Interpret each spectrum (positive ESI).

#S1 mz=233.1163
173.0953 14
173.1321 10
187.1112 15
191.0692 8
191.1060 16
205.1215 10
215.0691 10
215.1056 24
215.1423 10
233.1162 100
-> Composition C14H17O3+; not identified further. (p = 1.00). Retention 176 s.
Peak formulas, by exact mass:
  173.0953 C12H13O+ loss of C2H4O2
  187.1112 C13H15O+ loss of CH2O2
  191.0692 C11H11O3+ loss of C3H6
  191.1060 C12H15O2+ loss of C2H2O
  205.1215 C13H17O2+ loss of CO
  215.1056 C14H15O2+ loss of H2O
  233.1162 C14H17O3+ (precursor)

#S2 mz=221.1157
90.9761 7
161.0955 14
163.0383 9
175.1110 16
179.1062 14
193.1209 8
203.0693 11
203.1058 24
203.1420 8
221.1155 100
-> Composition C13H17O3+; not identified further. (p = 1.00). Retention 187 s.
Peak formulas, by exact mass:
  161.0955 C11H13O+ loss of C2H4O2
  163.0383 C9H7O3+ loss of C4H10
  175.1110 C12H15O+ loss of CH2O2
  179.1062 C11H15O2+ loss of C2H2O
  193.1209 C12H17O2+ loss of CO
  203.1058 C13H15O2+ loss of H2O
  221.1155 C13H17O3+ (precursor)

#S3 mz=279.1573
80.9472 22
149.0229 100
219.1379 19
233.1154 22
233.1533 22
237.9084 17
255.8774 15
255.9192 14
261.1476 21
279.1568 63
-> Composition C16H23O4+; not identified further. (p = 1.00). Retention 191 s.
Chance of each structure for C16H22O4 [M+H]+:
  10% Dibutyl phthalate, CCCCOC(=O)c1ccccc1C(=O)OCCCC
  6% Octyl hydrogen phthalate, CCCCCCCCOC(=O)c1ccccc1C(=O)O
  3% di-sec-butyl phthalate, CCC(C)OC(=O)c1ccccc1C(=O)OC(C)CC
  81% not listed
Peak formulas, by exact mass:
  149.0229 C8H5O3+
  219.1379 C14H19O2+ loss of C2H4O2
  233.1154 C14H17O3+ loss of C2H6O
  233.1533 C15H21O2+ loss of CH2O2
  261.1476 C16H21O3+ loss of H2O
  279.1568 C16H23O4+ (precursor)

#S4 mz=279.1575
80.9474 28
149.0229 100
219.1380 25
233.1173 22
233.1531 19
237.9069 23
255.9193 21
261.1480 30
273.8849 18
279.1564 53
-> Composition C16H23O4+; not identified further. Class: Benzene and substituted derivatives. (p = 1.00). Retention 218 s.
Chance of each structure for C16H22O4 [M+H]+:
  7% Octyl hydrogen phthalate, CCCCCCCCOC(=O)c1ccccc1C(=O)O
  3% 2-Methyl butyl propyl phthalate, CCCOC(=O)c1ccccc1C(=O)OCC(C)CC
  3% Diisobutyl phthalate, CC(C)COC(=O)c1ccccc1C(=O)OCC(C)C
  87% not listed
Peak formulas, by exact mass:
  149.0229 C8H5O3+
  219.1380 C14H19O2+ loss of C2H4O2
  233.1173 C14H17O3+ loss of C2H6O
  233.1531 C15H21O2+ loss of CH2O2
  261.1480 C16H21O3+ loss of H2O
  279.1564 C16H23O4+ (precursor)

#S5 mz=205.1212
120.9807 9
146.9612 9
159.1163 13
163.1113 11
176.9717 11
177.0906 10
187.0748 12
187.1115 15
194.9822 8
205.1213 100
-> Composition C13H17O2+; not identified further. (p = 1.00). Retention 227 s.
Peak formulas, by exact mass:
  159.1163 C12H15+ loss of CH2O2
  163.1113 C11H15O+ loss of C2H2O
  177.0906 C11H13O2+ loss of C2H4
  187.1115 C13H15O+ loss of H2O
  205.1213 C13H17O2+ (precursor)

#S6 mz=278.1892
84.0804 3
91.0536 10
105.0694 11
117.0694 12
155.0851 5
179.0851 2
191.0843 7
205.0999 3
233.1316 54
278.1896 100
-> Composition C20H24N+; not identified further. (p = 1.00). Retention 287 s.
Peak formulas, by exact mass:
  84.0804 C5H10N+
  91.0536 C7H7+
  105.0694 C8H9+
  117.0694 C9H9+
  155.0851 C12H11+
  179.0851 C14H11+ loss of C6H13N
  191.0843 C15H11+ loss of C5H13N
  205.0999 C16H13+ loss of C4H11N
  233.1316 C18H17+ loss of C2H7N
  278.1896 C20H24N+ (precursor)

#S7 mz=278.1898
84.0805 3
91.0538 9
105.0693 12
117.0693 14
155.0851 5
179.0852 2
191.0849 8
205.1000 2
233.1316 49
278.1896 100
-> Composition C20H24N+; not identified further. Class: Dibenzocycloheptenes. (p = 1.00). Retention 359 s.
Peak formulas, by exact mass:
  84.0805 C5H10N+
  91.0538 C7H7+
  105.0693 C8H9+
  117.0693 C9H9+
  155.0851 C12H11+
  179.0852 C14H11+ loss of C6H13N
  191.0849 C15H11+ loss of C5H13N
  205.1000 C16H13+ loss of C4H11N
  233.1316 C18H17+ loss of C2H7N
  278.1896 C20H24N+ (precursor)

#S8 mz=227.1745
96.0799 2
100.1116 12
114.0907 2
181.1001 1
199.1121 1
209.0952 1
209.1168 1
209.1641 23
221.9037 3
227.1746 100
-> Ion C12H23N2O2+, likely [M+H]+ of C12H22N2O2; structure open. (p = 0.91). Retention 381 s.
Chance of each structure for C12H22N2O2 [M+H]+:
  40% 1,8-diazacyclotetradeca-7,14-diene-7,14-diol, OC1=NCCCCCC(O)=NCCCCC1
  11% 1,8-diazacyclotetradecane-2,7-dione, O=C1CCCCC(=O)NCCCCCCN1
  6% 6-(3,4,5,6-tetrahydro-2H-azepin-7-ylamino)hexanoic acid, O=C(O)CCCCCNC1=NCCCCC1
  43% not listed
Peak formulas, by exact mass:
  96.0799 C6H10N+
  100.1116 C6H14N+
  114.0907 C6H12NO+
  209.1641 C12H21N2O+ loss of H2O
  227.1746 C12H23N2O2+ (precursor)

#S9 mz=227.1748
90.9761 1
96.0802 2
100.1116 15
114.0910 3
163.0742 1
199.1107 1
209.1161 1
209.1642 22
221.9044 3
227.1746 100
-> Ion C12H23N2O2+, likely [M+H]+ of C12H22N2O2; structure open. (p = 0.91). Retention 418 s.
Chance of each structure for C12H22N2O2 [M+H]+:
  40% 1,8-diazacyclotetradeca-7,14-diene-7,14-diol, OC1=NCCCCCC(O)=NCCCCC1
  11% 1,8-diazacyclotetradecane-2,7-dione, O=C1CCCCC(=O)NCCCCCCN1
  6% 6-(3,4,5,6-tetrahydro-2H-azepin-7-ylamino)hexanoic acid, O=C(O)CCCCCNC1=NCCCCC1
  43% not listed
Peak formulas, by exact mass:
  96.0802 C6H10N+
  100.1116 C6H14N+
  114.0910 C6H12NO+
  209.1642 C12H21N2O+ loss of H2O
  227.1746 C12H23N2O2+ (precursor)

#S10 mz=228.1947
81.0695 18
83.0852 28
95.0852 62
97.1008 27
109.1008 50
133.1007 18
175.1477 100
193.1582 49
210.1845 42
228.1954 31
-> Composition C13H26NO2+; not identified further. Class: Fatty Acyls. (p = 1.00). Retention 458 s.
Peak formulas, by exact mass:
  81.0695 C6H9+
  83.0852 C6H11+
  95.0852 C7H11+
  97.1008 C7H13+
  109.1008 C8H13+
  133.1007 C10H13+ loss of C3H13NO2
  175.1477 C13H19+ loss of 2 H2O + NH3
  193.1582 C13H21O+ loss of H2O + NH3
  210.1845 C13H24NO+ loss of H2O
  228.1954 C13H26NO2+ (precursor)

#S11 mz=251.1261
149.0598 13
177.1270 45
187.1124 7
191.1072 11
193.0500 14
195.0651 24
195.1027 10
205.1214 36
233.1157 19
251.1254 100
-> Ion C14H19O4+, likely [M+H]+ of C14H18O4; structure open. (p = 0.89). Retention 562 s.
Peak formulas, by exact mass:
  149.0598 C9H9O2+
  177.1270 C12H17O+ loss of C2H2O3
  195.0651 C10H11O4+ loss of C4H8
  205.1214 C13H17O2+ loss of CH2O2
  233.1157 C14H17O3+ loss of H2O
  251.1254 C14H19O4+ (precursor)

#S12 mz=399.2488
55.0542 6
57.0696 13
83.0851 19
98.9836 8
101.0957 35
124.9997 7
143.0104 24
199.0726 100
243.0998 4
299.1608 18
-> Level 2: Tri(butoxyethyl)phosphate | C18H39O7P | [M+H]+ | CCCCOCCOP(=O)(OCCOCCCC)OCCOCCCC. Retention 620 s.
Peak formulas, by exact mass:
  57.0696 C4H9+
  83.0851 C6H11+
  98.9836 H4O4P+
  101.0957 C6H13O+
  124.9997 C2H6O4P+
  143.0104 C2H8O5P+
  199.0726 C6H16O5P+
  299.1608 C12H28O6P+

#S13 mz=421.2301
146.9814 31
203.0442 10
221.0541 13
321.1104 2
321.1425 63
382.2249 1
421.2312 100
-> Ion C18H39NaO7P+, likely [M+Na]+ of C18H39O7P; structure open. Class: Organic phosphoric acids and derivatives. (p = 0.99). Retention 622 s.
Chance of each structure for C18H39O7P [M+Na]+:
  17% Tri(butoxyethyl)phosphate, CCCCOCCOP(=O)(OCCOCCCC)OCCOCCCC
  83% not listed
Peak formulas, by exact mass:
  146.9814 C2H5NaO4P+
  203.0442 C6H13NaO4P+
  221.0541 C6H15NaO5P+
  321.1425 C12H27NaO6P+
  421.2312 C18H39NaO7P+ (precursor)

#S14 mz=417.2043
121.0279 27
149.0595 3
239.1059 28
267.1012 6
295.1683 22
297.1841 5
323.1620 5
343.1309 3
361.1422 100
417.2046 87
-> Composition C27H29O4+; not identified further. (p = 0.95). Retention 670 s.
Peak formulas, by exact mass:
  121.0279 C7H5O2+
  239.1059 C16H15O2+
  267.1012 C17H15O3+
  295.1683 C20H23O2+
  297.1841 C20H25O2+
  323.1620 C21H23O3+ loss of C6H6O
  361.1422 C23H21O4+ loss of C4H8
  417.2046 C27H29O4+ (precursor)

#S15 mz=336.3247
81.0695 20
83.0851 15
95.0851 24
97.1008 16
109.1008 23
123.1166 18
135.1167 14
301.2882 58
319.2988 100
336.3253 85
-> Composition C22H42NO+; not identified further. (p = 0.99). Retention 688 s.
Peak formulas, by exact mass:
  81.0695 C6H9+
  83.0851 C6H11+
  95.0851 C7H11+
  97.1008 C7H13+
  109.1008 C8H13+
  123.1166 C9H15+
  135.1167 C10H15+
  301.2882 C22H37+ loss of H2O + NH3
  319.2988 C22H39O+ loss of NH3
  336.3253 C22H42NO+ (precursor)

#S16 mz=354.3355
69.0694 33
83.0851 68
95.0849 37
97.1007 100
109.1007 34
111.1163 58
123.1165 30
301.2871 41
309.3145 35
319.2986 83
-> Composition C22H44NO2+; not identified further. (p = 0.96). Retention 689 s.
Peak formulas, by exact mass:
  69.0694 C5H9+
  83.0851 C6H11+
  95.0849 C7H11+
  97.1007 C7H13+
  109.1007 C8H13+
  111.1163 C8H15+
  123.1165 C9H15+
  301.2871 C22H37+ loss of 2 H2O + NH3
  309.3145 C21H41O+ loss of CH3NO
  319.2986 C22H39O+ loss of H2O + NH3

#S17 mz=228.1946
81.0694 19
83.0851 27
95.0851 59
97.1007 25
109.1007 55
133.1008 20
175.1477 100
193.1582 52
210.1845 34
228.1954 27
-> Composition C13H26NO2+; not identified further. Class: Fatty Acyls. (p = 1.00). Retention 694 s.
Peak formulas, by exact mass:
  81.0694 C6H9+
  83.0851 C6H11+
  95.0851 C7H11+
  97.1007 C7H13+
  109.1007 C8H13+
  133.1008 C10H13+ loss of C3H13NO2
  175.1477 C13H19+ loss of 2 H2O + NH3
  193.1582 C13H21O+ loss of H2O + NH3
  210.1845 C13H24NO+ loss of H2O
  228.1954 C13H26NO2+ (precursor)

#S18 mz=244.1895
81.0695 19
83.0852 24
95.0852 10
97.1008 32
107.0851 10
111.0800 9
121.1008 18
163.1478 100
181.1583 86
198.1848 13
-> Composition C13H26NO3+; not identified further. (p = 1.00). Retention 698 s.
Peak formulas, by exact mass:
  81.0695 C6H9+
  83.0852 C6H11+
  95.0852 C7H11+
  97.1008 C7H13+
  107.0851 C8H11+
  111.0800 C7H11O+
  121.1008 C9H13+
  163.1478 C12H19+ loss of CH7NO3
  181.1583 C12H21O+ loss of CH5NO2
  198.1848 C12H24NO+ loss of CH2O2

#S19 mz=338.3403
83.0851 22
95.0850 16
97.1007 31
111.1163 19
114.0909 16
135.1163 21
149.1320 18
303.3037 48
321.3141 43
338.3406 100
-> [M+H]+ of FA 22:1 amide, C22H43NO; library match, given at the level the spectrum supports. Double-bond position and branching are not determined. Class: fatty acid amide. Retention 702 s.
Peak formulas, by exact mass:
  83.0851 C6H11+
  95.0850 C7H11+
  97.1007 C7H13+
  111.1163 C8H15+
  114.0909 C6H12NO+
  135.1163 C10H15+
  149.1320 C11H17+
  303.3037 C22H39+ loss of H2O + NH3
  321.3141 C22H41O+ loss of NH3
  338.3406 C22H44NO+ (precursor)

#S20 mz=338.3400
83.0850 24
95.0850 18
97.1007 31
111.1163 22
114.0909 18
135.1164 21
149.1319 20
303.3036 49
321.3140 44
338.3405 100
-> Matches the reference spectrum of FA 22:1 amide: C22H43NO, ion [M+H]+. Double-bond position and branching are not determined. (fatty acid amide). Retention 741 s.
Peak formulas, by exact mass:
  83.0850 C6H11+
  95.0850 C7H11+
  97.1007 C7H13+
  111.1163 C8H15+
  114.0909 C6H12NO+
  135.1164 C10H15+
  149.1319 C11H17+
  303.3036 C22H39+ loss of H2O + NH3
  321.3140 C22H41O+ loss of NH3
  338.3405 C22H44NO+ (precursor)

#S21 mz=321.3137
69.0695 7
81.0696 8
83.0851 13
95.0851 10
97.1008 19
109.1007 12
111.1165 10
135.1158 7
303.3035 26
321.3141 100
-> Composition C22H41O+; not identified further. Class: Fatty Acyls. (p = 1.00) Possibly an in-source product of S20. Retention 742 s.
Peak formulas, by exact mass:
  69.0695 C5H9+
  81.0696 C6H9+
  83.0851 C6H11+
  95.0851 C7H11+
  97.1008 C7H13+
  109.1007 C8H13+
  111.1165 C8H15+
  135.1158 C10H15+
  303.3035 C22H39+ loss of H2O
  321.3141 C22H41O+ (precursor)

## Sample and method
Mass spectrometer: LTQ Orbitrap Elite
Study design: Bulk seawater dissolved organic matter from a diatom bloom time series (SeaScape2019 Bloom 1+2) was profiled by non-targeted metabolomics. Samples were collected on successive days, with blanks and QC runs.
Run details: run type: blank
Data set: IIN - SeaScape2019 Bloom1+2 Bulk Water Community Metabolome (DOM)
